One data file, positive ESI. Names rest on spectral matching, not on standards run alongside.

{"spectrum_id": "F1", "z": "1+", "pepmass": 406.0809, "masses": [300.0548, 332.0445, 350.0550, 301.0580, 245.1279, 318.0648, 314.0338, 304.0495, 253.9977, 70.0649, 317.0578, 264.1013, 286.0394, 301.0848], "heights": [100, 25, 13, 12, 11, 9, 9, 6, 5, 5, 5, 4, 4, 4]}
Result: No confident match or formula. RT 9.5 min.

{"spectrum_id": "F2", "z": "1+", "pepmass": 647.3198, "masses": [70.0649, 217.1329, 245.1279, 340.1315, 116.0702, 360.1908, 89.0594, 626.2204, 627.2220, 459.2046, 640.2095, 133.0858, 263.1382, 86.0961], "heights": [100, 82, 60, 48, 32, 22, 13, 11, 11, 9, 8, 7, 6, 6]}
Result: Ion C31H47N6O7S+, likely [M+NH4]+ of C31H43N5O7S; structure open. RT 9.5 min.
Peak assignments: 70.0649 C4H8N+ | 86.0961 C5H12N+ | 116.0702 C5H10NO2+ | 217.1329 C13H17N2O+ | 245.1279 C14H17N2O2+ | 263.1382 C14H19N2O3+ | 459.2046 C23H31N4O4S+

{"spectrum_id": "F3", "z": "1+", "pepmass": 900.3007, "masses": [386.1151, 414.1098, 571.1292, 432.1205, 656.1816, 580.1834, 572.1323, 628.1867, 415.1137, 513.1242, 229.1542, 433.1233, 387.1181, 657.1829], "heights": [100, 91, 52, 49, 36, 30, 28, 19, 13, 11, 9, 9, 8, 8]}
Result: Not annotated. RT 9.4 min.

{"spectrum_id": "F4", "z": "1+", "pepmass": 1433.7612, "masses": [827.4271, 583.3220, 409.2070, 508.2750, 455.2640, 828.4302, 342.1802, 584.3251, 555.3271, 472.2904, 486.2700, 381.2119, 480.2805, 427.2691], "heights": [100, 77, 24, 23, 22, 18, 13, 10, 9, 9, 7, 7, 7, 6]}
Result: No confident match or formula. RT 9.5 min.

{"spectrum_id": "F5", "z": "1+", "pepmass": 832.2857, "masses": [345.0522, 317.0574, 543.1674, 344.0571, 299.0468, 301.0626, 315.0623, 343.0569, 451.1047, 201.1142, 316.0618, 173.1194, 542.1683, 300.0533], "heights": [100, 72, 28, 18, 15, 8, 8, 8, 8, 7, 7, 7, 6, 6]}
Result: No annotation. RT 9.4 min.

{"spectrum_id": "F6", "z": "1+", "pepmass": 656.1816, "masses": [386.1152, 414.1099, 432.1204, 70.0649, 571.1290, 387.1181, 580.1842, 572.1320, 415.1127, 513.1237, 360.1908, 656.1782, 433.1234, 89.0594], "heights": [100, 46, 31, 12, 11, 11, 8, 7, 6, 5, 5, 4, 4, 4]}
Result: No confident match or formula. RT 9.4 min.

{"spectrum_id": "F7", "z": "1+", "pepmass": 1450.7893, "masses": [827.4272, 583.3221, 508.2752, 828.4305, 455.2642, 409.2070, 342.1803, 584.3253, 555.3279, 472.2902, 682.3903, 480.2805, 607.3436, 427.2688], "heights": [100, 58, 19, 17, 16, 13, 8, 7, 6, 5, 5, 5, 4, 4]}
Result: Not annotated. RT 9.5 min.

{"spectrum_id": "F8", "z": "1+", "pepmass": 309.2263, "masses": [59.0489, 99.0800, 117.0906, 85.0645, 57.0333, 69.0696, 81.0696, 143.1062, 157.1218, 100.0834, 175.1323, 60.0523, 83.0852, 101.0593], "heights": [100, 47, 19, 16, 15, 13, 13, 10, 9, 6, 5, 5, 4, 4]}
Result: [M+H]+ of C15H32O6. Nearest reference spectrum PPG (5), CC(O)COC(C)COC(C)COC(C)COC(C)CO; the fit is partial, so an isomer is as likely. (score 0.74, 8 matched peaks). RT 9.4 min.
Peak assignments: 57.0333 C3H5O+ | 59.0489 C3H7O+ | 99.0800 C6H11O+ | 117.0906 C6H13O2+ | 175.1323 C9H19O3+

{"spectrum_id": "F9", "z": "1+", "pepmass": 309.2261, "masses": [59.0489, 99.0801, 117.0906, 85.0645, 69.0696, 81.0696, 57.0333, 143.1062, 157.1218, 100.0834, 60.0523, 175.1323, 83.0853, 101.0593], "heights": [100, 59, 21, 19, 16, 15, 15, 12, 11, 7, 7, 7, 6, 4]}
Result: Formula C15H32O6, ion [M+H]+. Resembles PPG (5) (CC(O)COC(C)COC(C)COC(C)COC(C)CO) but not peak for peak; possibly an isomer. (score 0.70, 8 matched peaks). RT 9.4 min.
Peak assignments: 57.0333 C3H5O+ | 59.0489 C3H7O+ | 99.0801 C6H11O+ | 117.0906 C6H13O2+ | 175.1323 C9H19O3+

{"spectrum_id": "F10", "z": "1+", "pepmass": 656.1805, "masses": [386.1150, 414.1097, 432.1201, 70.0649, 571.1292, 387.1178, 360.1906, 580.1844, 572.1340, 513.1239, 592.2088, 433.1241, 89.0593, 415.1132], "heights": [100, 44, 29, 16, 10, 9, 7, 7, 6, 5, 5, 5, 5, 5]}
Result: No confident match or formula. RT 9.6 min.

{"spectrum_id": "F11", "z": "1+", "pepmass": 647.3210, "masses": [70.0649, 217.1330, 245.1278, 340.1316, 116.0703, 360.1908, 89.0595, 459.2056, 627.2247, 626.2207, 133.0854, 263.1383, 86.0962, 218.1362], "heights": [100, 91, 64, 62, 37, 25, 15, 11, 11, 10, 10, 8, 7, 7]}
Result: Ion C31H47N6O7S+, likely [M+NH4]+ of C31H43N5O7S; structure open. RT 9.5 min.
Peak assignments: 70.0649 C4H8N+ | 86.0962 C5H12N+ | 116.0703 C5H10NO2+ | 217.1330 C13H17N2O+ | 245.1278 C14H17N2O2+ | 263.1383 C14H19N2O3+

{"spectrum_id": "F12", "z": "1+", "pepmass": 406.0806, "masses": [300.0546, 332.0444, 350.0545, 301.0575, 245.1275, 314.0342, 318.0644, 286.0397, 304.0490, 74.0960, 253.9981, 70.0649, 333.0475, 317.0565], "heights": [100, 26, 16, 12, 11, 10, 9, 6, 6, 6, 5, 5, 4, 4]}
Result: No confident match or formula. RT 9.6 min.

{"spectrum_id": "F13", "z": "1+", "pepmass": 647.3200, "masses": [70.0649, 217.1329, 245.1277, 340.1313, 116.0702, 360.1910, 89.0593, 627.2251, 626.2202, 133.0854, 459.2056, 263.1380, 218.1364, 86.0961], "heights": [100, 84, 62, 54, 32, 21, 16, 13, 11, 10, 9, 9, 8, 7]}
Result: Ion C31H47N6O7S+, likely [M+NH4]+ of C31H43N5O7S; structure open. RT 9.5 min.
Peak assignments: 70.0649 C4H8N+ | 86.0961 C5H12N+ | 116.0702 C5H10NO2+ | 217.1329 C13H17N2O+ | 245.1277 C14H17N2O2+ | 263.1380 C14H19N2O3+ | 360.1910 C19H26N3O4+

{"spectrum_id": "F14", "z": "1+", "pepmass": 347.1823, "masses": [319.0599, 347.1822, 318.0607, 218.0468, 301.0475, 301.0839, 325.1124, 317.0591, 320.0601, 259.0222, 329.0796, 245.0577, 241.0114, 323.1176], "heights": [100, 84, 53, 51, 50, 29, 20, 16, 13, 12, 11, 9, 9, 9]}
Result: Unassigned. RT 9.5 min.

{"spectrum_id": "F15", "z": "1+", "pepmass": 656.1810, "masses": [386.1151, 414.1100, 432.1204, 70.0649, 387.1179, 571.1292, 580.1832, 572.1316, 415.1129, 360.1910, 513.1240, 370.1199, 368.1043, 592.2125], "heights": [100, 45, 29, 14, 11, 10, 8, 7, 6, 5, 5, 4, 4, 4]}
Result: Unassigned. RT 9.5 min.

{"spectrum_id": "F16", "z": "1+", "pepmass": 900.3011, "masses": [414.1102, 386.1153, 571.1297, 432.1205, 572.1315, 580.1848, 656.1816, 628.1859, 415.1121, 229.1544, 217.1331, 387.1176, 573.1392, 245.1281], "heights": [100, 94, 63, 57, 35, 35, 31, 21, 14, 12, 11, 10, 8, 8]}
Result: Not annotated. RT 9.4 min.

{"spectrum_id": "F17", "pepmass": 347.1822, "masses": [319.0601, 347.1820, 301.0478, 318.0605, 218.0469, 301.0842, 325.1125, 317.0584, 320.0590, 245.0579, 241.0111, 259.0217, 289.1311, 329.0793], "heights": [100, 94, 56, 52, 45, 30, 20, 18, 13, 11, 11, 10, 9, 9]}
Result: Not annotated. RT 9.5 min.

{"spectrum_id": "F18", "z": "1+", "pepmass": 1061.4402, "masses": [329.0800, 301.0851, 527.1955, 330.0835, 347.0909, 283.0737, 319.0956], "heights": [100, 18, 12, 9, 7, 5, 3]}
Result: Unknown. RT 9.4 min.

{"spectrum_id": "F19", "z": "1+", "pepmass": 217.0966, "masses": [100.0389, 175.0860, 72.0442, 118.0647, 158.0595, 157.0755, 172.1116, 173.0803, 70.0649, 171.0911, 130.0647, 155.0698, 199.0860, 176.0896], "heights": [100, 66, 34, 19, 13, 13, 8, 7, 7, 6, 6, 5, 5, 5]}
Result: Ion C12H13N2O2+, likely [M+H]+ of C12H12N2O2; structure open. RT 9.5 min.
Structure candidates for C12H12N2O2 [M+H]+, most likely first: 0.51 N-Acetyl-beta-oxotryptamine, CC(=O)NCC(=O)c1c[nH]c2ccccc12 | 0.05 C#Cc1ccccc1NC(=O)CNC(C)=O (in silico) | 0.44 other
Peak assignments: 70.0649 C4H8N+ | 72.0442 C3H6NO+ | 100.0389 C4H6NO2+ | 118.0647 C8H8N+ (loss of C4H5NO2) | 130.0647 C9H8N+ (loss of C3H5NO2) | 157.0755 C10H9N2+ (loss of C2H4O2) | 158.0595 C10H8NO+ (loss of C2H5NO) | 171.0911 C11H11N2+ (loss of CH2O2) | 175.0860 C10H11N2O+ (loss of C2H2O) | 199.0860 C12H11N2O+ (loss of H2O)

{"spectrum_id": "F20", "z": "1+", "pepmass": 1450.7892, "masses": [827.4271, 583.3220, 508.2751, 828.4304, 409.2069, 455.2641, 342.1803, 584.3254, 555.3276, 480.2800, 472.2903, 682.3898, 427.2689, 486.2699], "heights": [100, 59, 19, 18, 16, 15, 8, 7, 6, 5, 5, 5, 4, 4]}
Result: Unknown. RT 9.5 min.

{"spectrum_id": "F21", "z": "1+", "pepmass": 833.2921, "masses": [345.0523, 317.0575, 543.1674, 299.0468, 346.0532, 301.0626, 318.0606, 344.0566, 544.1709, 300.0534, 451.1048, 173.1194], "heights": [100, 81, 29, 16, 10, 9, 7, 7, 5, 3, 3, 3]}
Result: No confident match or formula. RT 9.3 min.

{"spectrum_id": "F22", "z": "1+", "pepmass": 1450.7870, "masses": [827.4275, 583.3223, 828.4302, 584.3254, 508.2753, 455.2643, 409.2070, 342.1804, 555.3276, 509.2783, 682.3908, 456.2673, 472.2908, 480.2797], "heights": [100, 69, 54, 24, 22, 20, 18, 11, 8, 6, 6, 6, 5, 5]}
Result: Unknown. RT 9.5 min.

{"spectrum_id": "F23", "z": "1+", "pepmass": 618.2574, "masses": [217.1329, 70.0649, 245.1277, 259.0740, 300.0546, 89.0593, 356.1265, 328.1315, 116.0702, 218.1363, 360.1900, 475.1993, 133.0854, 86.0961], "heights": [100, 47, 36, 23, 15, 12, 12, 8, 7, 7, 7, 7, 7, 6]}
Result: Ion C29H40N5O8S+, likely [M+H]+ of C29H39N5O8S; structure open. RT 9.4 min.
Peak assignments: 70.0649 C4H8N+ | 86.0961 C5H12N+ | 116.0702 C5H10NO2+ | 217.1329 C13H17N2O+ | 245.1277 C14H17N2O2+ | 356.1265 C15H22N3O5S+ | 475.1993 C23H31N4O5S+

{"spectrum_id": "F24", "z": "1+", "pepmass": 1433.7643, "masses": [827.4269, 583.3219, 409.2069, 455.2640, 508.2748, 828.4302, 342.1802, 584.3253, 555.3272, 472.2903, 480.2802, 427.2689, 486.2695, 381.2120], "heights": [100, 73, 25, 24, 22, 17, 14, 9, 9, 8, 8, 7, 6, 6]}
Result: Unknown. RT 9.5 min.

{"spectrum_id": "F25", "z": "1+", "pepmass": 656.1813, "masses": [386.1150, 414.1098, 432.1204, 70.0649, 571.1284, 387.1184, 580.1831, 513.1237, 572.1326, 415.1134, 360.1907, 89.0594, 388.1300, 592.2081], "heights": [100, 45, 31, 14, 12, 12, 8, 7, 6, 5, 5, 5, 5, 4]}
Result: Unassigned. RT 9.5 min.

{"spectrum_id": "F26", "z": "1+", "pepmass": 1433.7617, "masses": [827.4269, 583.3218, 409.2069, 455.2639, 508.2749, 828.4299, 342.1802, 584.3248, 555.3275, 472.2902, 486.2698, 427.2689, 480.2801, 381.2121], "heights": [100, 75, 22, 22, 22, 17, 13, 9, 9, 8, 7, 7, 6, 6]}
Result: No confident match or formula. RT 9.6 min.

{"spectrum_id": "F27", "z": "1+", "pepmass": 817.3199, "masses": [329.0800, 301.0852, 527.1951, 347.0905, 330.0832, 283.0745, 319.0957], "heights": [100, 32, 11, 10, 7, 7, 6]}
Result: Unassigned. RT 9.3 min.

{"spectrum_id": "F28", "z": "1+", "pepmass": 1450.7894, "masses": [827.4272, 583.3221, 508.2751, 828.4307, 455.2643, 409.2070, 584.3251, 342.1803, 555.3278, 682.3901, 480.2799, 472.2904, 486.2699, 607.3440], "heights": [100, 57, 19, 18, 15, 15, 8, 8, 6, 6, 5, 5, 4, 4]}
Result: Unassigned. RT 9.5 min.

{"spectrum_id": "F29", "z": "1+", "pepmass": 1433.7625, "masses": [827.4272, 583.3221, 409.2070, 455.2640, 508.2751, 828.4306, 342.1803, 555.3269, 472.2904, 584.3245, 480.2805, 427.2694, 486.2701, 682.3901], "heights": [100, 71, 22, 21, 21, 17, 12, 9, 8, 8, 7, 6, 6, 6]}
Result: No confident match or formula. RT 9.6 min.

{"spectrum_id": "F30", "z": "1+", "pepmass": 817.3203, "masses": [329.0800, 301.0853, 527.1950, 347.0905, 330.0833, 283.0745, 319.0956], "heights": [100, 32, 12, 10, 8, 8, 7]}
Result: Unassigned. RT 9.3 min.

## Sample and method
Source: Archangium primigenium
Mass spectrometer: Orbitrap Fusion
Method: Orbitrap Fusion
Dataset: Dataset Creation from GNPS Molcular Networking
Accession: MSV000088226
